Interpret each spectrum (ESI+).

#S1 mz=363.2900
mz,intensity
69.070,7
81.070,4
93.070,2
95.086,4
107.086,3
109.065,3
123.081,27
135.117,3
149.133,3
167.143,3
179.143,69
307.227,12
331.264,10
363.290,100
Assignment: Ion formula C23H39O3+; adduct and structure open. Likely class: Fatty Acyls. Eluted at 8.0 min.
Peak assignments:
  69.070 C5H9+
  81.070 C6H9+
  95.086 C7H11+
  107.086 C8H11+
  109.065 C7H9O+
  123.081 C8H11O+
  135.117 C10H15+
  149.133 C11H17+
  167.143 C11H19O+
  179.143 C12H19O+
  307.227 C19H31O3+
  331.264 C22H35O2+
  363.290 precursor

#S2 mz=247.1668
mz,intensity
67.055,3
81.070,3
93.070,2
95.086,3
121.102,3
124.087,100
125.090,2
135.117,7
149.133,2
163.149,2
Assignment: Ion formula C12H19N6+; adduct and structure open. Eluted at 8.0 min.
Peak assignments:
  124.087 C6H10N3+

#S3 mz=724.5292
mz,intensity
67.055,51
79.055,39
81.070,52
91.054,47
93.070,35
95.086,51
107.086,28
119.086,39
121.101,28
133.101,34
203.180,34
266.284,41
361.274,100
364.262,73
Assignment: Ion formula C41H75NO7P+; adduct and structure open. Likely class: Glycerophospholipids. Eluted at 8.1 min.
Peak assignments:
  67.055 C5H7+
  79.055 C6H7+
  81.070 C6H9+
  91.054 C7H7+
  93.070 C7H9+
  95.086 C7H11+
  107.086 C8H11+
  119.086 C9H11+
  121.101 C9H13+
  133.101 C10H13+
  203.180 C15H23+
  266.284 C18H36N+
  361.274 C23H37O3+
  364.262 C18H39NO4P+

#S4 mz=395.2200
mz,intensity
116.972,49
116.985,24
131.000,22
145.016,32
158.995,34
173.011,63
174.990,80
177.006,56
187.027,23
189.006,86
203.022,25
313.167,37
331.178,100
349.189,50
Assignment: No confident match or formula. Eluted at 8.2 min.

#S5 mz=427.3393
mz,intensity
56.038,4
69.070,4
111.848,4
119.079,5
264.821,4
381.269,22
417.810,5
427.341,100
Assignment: Unassigned. Eluted at 8.3 min.

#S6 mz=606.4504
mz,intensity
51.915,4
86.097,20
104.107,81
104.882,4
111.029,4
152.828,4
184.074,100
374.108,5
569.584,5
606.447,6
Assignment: Fragments are those of a lysophosphatidylcholine. Mass fits LPC 24:1, C32H64NO7P, as [M+H]+. The chain is known only by its carbons and double bonds. Eluted at 8.4 min.
Peak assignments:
  86.097 C5H12N+
  104.107 C5H14NO+
  184.074 C5H15NO4P+
  606.447 precursor

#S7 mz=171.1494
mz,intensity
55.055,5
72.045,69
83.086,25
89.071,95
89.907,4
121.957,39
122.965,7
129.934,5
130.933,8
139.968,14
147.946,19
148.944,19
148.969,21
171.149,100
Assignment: Likely formula C9H18N2O ([M+H]+, ion C9H19N2O+). Eluted at 8.5 min.
Ranked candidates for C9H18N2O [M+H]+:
  3-Cyclohexyl-1,1-dimethylurea, CN(C)C(=O)NC1CCCCC1, p=0.22
  other, p=0.78
Peak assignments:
  55.055 C4H7+
  72.045 C3H6NO+
  83.086 C6H11+
  89.071 C3H9N2O+
  171.149 precursor

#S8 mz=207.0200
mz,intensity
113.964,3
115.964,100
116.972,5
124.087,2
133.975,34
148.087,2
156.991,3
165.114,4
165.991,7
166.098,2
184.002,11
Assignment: No annotation. Eluted at 8.9 min.

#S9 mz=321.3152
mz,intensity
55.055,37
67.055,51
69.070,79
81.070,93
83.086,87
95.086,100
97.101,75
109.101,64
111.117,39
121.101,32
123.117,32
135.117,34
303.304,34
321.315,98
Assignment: Ion formula C22H41O+; adduct and structure open. Likely class: Fatty Acyls. Eluted at 9.0 min.
Peak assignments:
  55.055 C4H7+
  67.055 C5H7+
  69.070 C5H9+
  81.070 C6H9+
  83.086 C6H11+
  95.086 C7H11+
  97.101 C7H13+
  109.101 C8H13+
  111.117 C8H15+
  121.101 C9H13+
  123.117 C9H15+
  135.117 C10H15+
  303.304 C22H39+
  321.315 precursor

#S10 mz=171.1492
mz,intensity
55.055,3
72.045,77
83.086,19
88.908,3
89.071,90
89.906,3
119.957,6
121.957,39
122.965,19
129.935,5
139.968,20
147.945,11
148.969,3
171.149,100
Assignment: Likely formula C9H18N2O ([M+H]+, ion C9H19N2O+). Eluted at 9.0 min.
Ranked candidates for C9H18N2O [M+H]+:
  3-Cyclohexyl-1,1-dimethylurea, CN(C)C(=O)NC1CCCCC1, p=0.49
  other, p=0.51
Peak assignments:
  72.045 C3H6NO+
  83.086 C6H11+
  89.071 C3H9N2O+
  171.149 precursor

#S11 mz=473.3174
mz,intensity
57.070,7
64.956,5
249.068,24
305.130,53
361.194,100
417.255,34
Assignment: Likely formula C29H45O3P ([M+H]+, ion C29H46O3P+). Likely class: Benzene and substituted derivatives. Eluted at 9.1 min.
Ranked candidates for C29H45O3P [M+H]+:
  CC(C)(C)c1ccc(OP(C)(=O)Oc2ccc(C(C)(C)C)cc2C(C)(C)C)c(C(C)(C)C)c1, p=0.25
  bis(2,4-ditert-butylphenyl) methyl phosphite, COP(Oc1ccc(C(C)(C)C)cc1C(C)(C)C)Oc1ccc(C(C)(C)C)cc1C(C)(C)C, p=0.14
  Cc1cc(C(C)(C)C)c(OP(O)Oc2ccc(C(C)(C)C)cc2C(C)(C)C)c(C(C)(C)C)c1, p=0.11
  other, p=0.50
Peak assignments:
  57.070 C4H9+
  249.068 C13H14O3P+
  305.130 C17H22O3P+
  361.194 C21H30O3P+
  417.255 C25H38O3P+

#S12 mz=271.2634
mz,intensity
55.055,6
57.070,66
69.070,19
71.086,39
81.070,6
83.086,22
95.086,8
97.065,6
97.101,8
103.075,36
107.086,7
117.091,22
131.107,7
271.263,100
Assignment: Likely formula C17H34O2 ([M+H]+, ion C17H35O2+). Likely class: Fatty Acyls. Eluted at 9.2 min.
Ranked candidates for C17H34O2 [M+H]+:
  Methyl hexadecanoate, CCCCCCCCCCCCCCCC(=O)OC, p=0.37
  other, p=0.63
Peak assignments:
  55.055 C4H7+
  57.070 C4H9+
  69.070 C5H9+
  71.086 C5H11+
  81.070 C6H9+
  83.086 C6H11+
  95.086 C7H11+
  97.065 C6H9O+
  97.101 C7H13+
  103.075 C5H11O2+
  107.086 C8H11+
  117.091 C6H13O2+
  131.107 C7H15O2+
  271.263 precursor

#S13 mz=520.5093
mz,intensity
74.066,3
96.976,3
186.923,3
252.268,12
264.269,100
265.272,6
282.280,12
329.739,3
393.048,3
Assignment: Lipid: Cer 18:1;O2/16:0 (C34H67NO3, [M+H-H2O]+). Eluted at 10.4 min.
Peak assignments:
  252.268 C17H34N+
  264.269 C18H34N+
  282.280 C18H36NO+

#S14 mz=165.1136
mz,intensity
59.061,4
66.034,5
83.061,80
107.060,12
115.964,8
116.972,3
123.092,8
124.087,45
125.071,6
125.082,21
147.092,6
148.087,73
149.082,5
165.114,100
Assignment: Ion formula C8H13N4+; adduct and structure open. Eluted at 11.8 min.
Peak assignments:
  59.061 C2H7N2+
  66.034 C4H4N+
  83.061 C4H7N2+
  107.060 C6H7N2+
  123.092 C7H11N2+
  124.087 C6H10N3+
  125.082 C5H9N4+
  148.087 C8H10N3+
  149.082 C7H9N4+
  165.114 precursor

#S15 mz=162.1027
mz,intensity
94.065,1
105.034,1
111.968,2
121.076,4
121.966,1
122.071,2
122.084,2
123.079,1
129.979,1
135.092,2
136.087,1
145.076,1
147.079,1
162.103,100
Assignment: Ion formula C9H12N3+; adduct and structure open. Eluted at 11.8 min.
Peak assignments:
  94.065 C6H8N+
  121.076 C7H9N2+
  122.071 C6H8N3+
  122.084 C7H10N2+•
  123.079 C6H9N3+•
  135.092 C8H11N2+
  136.087 C7H10N3+
  145.076 C9H9N2+
  147.079 C8H9N3+•
  162.103 precursor

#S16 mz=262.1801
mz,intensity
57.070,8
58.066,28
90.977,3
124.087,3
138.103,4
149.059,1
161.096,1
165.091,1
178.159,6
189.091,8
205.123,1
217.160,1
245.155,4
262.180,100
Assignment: Ion formula C16H24NO2+; adduct and structure open. Eluted at 11.8 min.
Peak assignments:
  57.070 C4H9+
  58.066 C3H8N+
  161.096 C11H13O+
  178.159 C12H20N+
  189.091 C12H13O2+
  205.123 C13H17O2+
  245.155 C16H21O2+
  262.180 precursor

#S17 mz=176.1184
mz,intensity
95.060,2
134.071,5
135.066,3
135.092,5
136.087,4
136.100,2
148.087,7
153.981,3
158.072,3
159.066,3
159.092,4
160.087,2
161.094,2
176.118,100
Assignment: Ion formula C10H14N3+; adduct and structure open. Eluted at 11.8 min.
Peak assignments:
  95.060 C5H7N2+
  134.071 C7H8N3+
  135.092 C8H11N2+
  136.087 C7H10N3+
  136.100 C8H12N2+•
  148.087 C8H10N3+
  159.092 C10H11N2+
  160.087 C9H10N3+
  161.094 C9H11N3+•
  176.118 precursor

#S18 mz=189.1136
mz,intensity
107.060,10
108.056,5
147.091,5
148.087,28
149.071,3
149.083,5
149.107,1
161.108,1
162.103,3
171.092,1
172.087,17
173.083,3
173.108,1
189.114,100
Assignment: Ion formula C10H13N4+; adduct and structure open. Eluted at 11.8 min.
Peak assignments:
  107.060 C6H7N2+
  108.056 C5H6N3+
  147.091 C9H11N2+
  148.087 C8H10N3+
  149.083 C7H9N4+
  149.107 C9H13N2+
  162.103 C9H12N3+
  172.087 C10H10N3+
  173.083 C9H9N4+
  189.114 precursor

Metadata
Organism: Mus musculus
Mass spectrometer: Q Exactive
Material: duodenum
Extract: methanol-water (1:1)
Method: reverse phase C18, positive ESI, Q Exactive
Title: ABX 3D Mouse Plates 1-16
Tags: 3DMouse
